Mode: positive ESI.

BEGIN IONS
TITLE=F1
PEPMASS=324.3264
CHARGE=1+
57.0704 31 C4H9+
60.0448 17 C2H6NO+
69.0702 28 C5H9+
71.0859 20 C5H11+
80.9481 19
83.0857 42 C6H11+
90.9767 35
97.1013 28 C7H13+
282.3152 27 C19H40N+ loss of C2H2O
324.3261 100 C21H42NO+ precursor
END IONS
The ion is C21H42NO+. Confidence 1.00. RT 7.7 min.

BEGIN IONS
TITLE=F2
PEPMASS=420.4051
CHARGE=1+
57.0704 38 C4H9+
71.0858 47 C5H11+
83.0857 20 C6H11+
85.1012 29 C6H13+
89.0598 100
99.0441 16 C5H7O2+
133.0863 19
149.0234 21
151.0967 62 C6H15O4+
171.1381 12 C10H19O2+
END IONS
Likely formula C24H50O4 ([M+NH4]+, ion C24H54NO4+). Confidence 0.94. RT 6.2 min.
Chance of each structure for C24H50O4 [M+NH4]+: 2-[2-(2-octadecoxyethoxy)ethoxy]ethanol, CCCCCCCCCCCCCCCCCCOCCOCCOCCO 0.23 | CC(C)CCCCCCCCCCCCCCCOCCOCCOCCO (in silico) 0.04 | not listed 0.73

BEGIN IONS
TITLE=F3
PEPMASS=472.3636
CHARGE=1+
57.0704 5 C4H9+
71.0858 6 C5H11+
81.0700 3
125.0600 15 C7H9O2+
135.0444 6 C8H7O2+
153.0548 58 C8H9O3+
154.0581 5
171.0653 100 C8H11O4+
172.0687 8
283.1901 5 C16H27O4+
END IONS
Likely formula C26H46O6 ([M+NH4]+, ion C26H50NO6+). Confidence 0.93. RT 5.9 min.

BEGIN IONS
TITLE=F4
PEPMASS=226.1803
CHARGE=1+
67.0546 34 C5H7+
81.0700 100 C6H9+
93.0700 43 C7H9+
95.0856 90 C7H11+
107.0857 57 C8H11+
121.1014 28 C9H13+
131.0859 44 C10H11+ loss of C3H13NO2
163.1482 36 C12H19+ loss of CH5NO2
173.1328 94 C13H17+ loss of 2 H2O + NH3
226.1802 35 C13H24NO2+ precursor
END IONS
The ion is C13H24NO2+. Confidence 1.00. RT 5.7 min.

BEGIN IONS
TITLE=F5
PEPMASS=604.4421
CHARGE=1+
69.0339 22 C4H5O+
81.0337 28 C5H5O+
83.0493 29 C5H7O+
95.0856 17 C7H11+
97.1013 37 C7H13+
111.0443 100 C6H7O2+
125.0964 49 C8H13O+
129.0550 37 C6H9O3+
203.1286 37 C10H19O4+
385.2953 19 C22H41O5+
END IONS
Likely formula C32H58O9 ([M+NH4]+, ion C32H62NO9+). Confidence 1.00. RT 5.9 min.

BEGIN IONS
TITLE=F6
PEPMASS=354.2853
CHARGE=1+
59.0497 27 C3H7O+
87.0442 5 C4H7O2+
101.0593 3
101.0962 4
103.0755 100 C5H11O2+
103.0987 3
119.0704 5 C5H11O3+
163.1331 4 C8H19O3+
229.7831 3
279.1456 3
END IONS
Likely formula C17H36O6 ([M+NH4]+, ion C17H40NO6+). Likely class: Organooxygen compounds. Confidence 0.93. RT 6.3 min.
Chance of each structure for C17H36O6 [M+NH4]+: CCCCOCCOCCOCOCCOCCOCCCC 0.40 | not listed 0.60

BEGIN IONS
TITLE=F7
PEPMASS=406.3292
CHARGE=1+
57.0704 17 C4H9+
69.0702 15 C5H9+
81.0701 18 C6H9+
95.0856 24 C7H11+
109.1014 16 C8H13+
125.0601 13 C7H9O2+
360.3237 66 C22H43NNaO+ loss of CH2O2
361.3268 25
389.3415 12
406.3292 100 C23H45NNaO3+ precursor
END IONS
Likely formula C23H45NO3 ([M+Na]+, ion C23H45NNaO3+). Another ion of the same compound would help confirm this. Confidence 0.90. RT 5.8 min.

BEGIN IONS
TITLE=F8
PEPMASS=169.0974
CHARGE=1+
59.0609 100 C2H7N2+
84.0558 43
110.0602 34 C6H8NO+ loss of C2H5NO
111.0555 22 C5H7N2O+ loss of C3H6O
127.0619 45
127.0870 47 C6H11N2O+ loss of C2H2O
127.0984 25
127.1235 28
128.0822 37
169.0975 70 C8H13N2O2+ precursor
END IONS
The ion is C8H13N2O2+. Confidence 0.99. RT 7.0 min.

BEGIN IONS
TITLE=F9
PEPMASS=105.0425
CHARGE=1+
58.0656 10
60.0812 47
61.0846 2
64.0162 100 C2H3NNa+ loss of C2H3N
64.9276 2
65.0193 2
87.0555 2
88.0505 2
105.0449 10
END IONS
The ion is C4H6N2Na+. Another ion of the same compound would help confirm this. Confidence 0.92. RT 7.7 min.

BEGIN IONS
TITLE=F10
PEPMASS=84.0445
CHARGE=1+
53.0027 1 C3HO+ loss of CH5N
56.0500 22 C3H6N+ loss of CO
56.9653 5
57.0533 1
71.9522 3
84.0445 100 C4H6NO+ precursor
END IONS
The ion is C4H6NO+. Confidence 1.00. RT 8.0 min.

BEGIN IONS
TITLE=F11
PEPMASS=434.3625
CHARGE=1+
57.0704 8 C4H9+
67.0546 14 C5H7+
81.0701 18 C6H9+
95.0856 21 C7H11+
99.0441 17 C5H7O2+
177.0914 14 C11H13O2+
371.2948 26 C25H39O2+ loss of C2H9NO
389.3046 100 C25H41O3+ loss of C2H7N
390.3092 30
434.3633 9 C27H48NO3+ precursor
END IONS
C27H48NO3+ fits the precursor and fragments; [M+H]+ of C27H47NO3. Structure not assigned. RT 6.0 min.

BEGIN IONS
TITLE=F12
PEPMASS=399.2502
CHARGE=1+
55.0548 43 C4H7+
57.0704 76 C4H9+
59.0496 11 C3H7O+
83.0857 34 C6H11+
98.9844 23 H4O4P+
101.0962 55 C6H13O+
143.0107 24 C2H8O5P+
199.0737 100 C6H16O5P+
299.1617 42 C12H28O6P+
311.2945 31
END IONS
The ion is C18H40O7P+. Likely class: Organic phosphoric acids and derivatives. Confidence 1.00. RT 7.6 min.

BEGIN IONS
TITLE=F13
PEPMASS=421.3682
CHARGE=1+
57.0704 21 C4H9+
69.0702 42 C5H9+
71.0859 27 C5H11+
81.0700 36 C6H9+
83.0857 53 C6H11+
95.0856 100 C7H11+
99.0440 28 C5H7O2+
109.1013 25 C8H13+
123.0804 38 C8H11O+
193.1230 29 C12H17O2+
END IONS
The ion is C27H49O3+. Confidence 0.96. RT 6.0 min.

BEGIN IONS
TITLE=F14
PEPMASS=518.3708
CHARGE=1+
57.0340 7 C3H5O+
57.0703 6 C4H9+
81.0700 7 C6H9+
83.0857 7 C6H11+
95.0856 10 C7H11+
97.1012 5 C7H13+
109.1014 6 C8H13+
159.0652 100 C7H11O4+
381.3001 30 C23H41O4+
382.3042 5
END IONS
Likely formula C27H48O8 ([M+NH4]+, ion C27H52NO8+). Confidence 0.97. RT 5.8 min.
Chance of each structure for C27H48O8 [M+NH4]+: 2,3-diacetyloxypropyl 12-acetyloxyoctadecanoate, CCCCCCC(CCCCCCCCCCC(=O)OCC(COC(C)=O)OC(C)=O)OC(C)=O 0.45 | 1,3-diacetyloxypropan-2-yl 12-acetyloxyoctadecanoate, CCCCCCC(CCCCCCCCCCC(=O)OC(COC(C)=O)COC(C)=O)OC(C)=O 0.07 | CCCCCCCC(CCCCCCCCCC(=O)OCC(COC(C)=O)OC(C)=O)OC(C)=O 0.06 | 2,3-diacetyloxypropyl 9-acetyloxyoctadecanoate, CCCCCCCCCC(CCCCCCCC(=O)OCC(COC(C)=O)OC(C)=O)OC(C)=O 0.04 | 1,3-diacetyloxypropan-2-yl 10-acetyloxyoctadecanoate, CCCCCCCCC(CCCCCCCCC(=O)OC(COC(C)=O)COC(C)=O)OC(C)=O 0.03 | not listed 0.35

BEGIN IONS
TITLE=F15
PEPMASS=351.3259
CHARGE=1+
57.0704 40 C4H9+
69.0702 25 C5H9+
71.0858 35 C5H11+
81.0701 24 C6H9+
83.0858 25 C6H11+
99.0441 69 C5H7O2+
113.0600 100 C6H9O2+
127.0756 18 C7H11O2+
141.0914 79 C8H13O2+
351.3262 18 C23H43O2+ precursor
END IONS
Tentative composition C23H43O2+. Confidence 0.81. RT 6.3 min.

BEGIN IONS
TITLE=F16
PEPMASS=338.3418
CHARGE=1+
57.0704 41 C4H9+
69.0702 55 C5H9+
81.0700 40 C6H9+
83.0856 72 C6H11+
95.0856 44 C7H11+
97.1013 68 C7H13+
111.1170 33 C8H15+
135.1172 33 C10H15+
321.3152 40 C22H41O+ loss of NH3
338.3418 100 C22H44NO+ precursor
END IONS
The ion is C22H44NO+. Likely class: Fatty Acyls. Possibly formed in the source. Confidence 1.00. RT 6.2 min.

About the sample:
Source: Mus musculus
Instrument: Q Exactive
Time: 10 weeks
Material: blood plasma
Dataset: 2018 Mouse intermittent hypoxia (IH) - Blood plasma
Keywords: intermittent hypoxia, Blood plasma
Repository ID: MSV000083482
